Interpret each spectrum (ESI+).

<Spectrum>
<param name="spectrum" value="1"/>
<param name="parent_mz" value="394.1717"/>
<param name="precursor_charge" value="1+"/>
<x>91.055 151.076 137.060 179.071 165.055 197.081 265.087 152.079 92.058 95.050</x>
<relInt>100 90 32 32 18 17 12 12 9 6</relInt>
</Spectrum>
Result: The ion is C16H28NO10+. It comes off at 6.0 min.
Peak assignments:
  91.055 C7H7+
  95.050 C6H7O+
  137.060 C8H9O2+
  151.076 C9H11O2+
  165.055 C9H9O3+
  179.071 C10H11O3+
  197.081 C10H13O4+

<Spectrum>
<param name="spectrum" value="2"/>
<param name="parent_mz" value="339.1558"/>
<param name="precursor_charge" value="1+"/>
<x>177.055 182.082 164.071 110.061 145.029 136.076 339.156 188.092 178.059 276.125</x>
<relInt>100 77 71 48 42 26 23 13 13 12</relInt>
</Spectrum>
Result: C16H23N2O6+; most likely C16H19NO6 as [M+NH4]+. No structure assigned. It comes off at 6.0 min.
Peak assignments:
  110.061 C6H8NO+
  136.076 C8H10NO+
  145.029 C9H5O2+
  164.071 C9H10NO2+
  177.055 C10H9O3+
  182.082 C9H12NO3+
  188.092 C8H14NO4+
  276.125 C15H18NO4+
  339.156 C16H23N2O6+ precursor

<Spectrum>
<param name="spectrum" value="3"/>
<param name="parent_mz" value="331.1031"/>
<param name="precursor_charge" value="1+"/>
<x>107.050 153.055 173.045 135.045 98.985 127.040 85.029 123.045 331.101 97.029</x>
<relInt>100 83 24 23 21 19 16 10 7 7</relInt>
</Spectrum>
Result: C14H19O9+; most likely C14H18O9 as [M+H]+. No structure assigned. It comes off at 6.0 min.
Peak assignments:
  85.029 C4H5O2+
  97.029 C5H5O2+
  107.050 C7H7O+
  123.045 C7H7O2+
  127.040 C6H7O3+
  135.045 C8H7O2+
  153.055 C8H9O3+
  173.045 C7H9O5+
  331.101 C14H19O9+ precursor

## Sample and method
Source: Cyrtopodium glutiniferum
Instrument: Q Exactive Plus
Preparation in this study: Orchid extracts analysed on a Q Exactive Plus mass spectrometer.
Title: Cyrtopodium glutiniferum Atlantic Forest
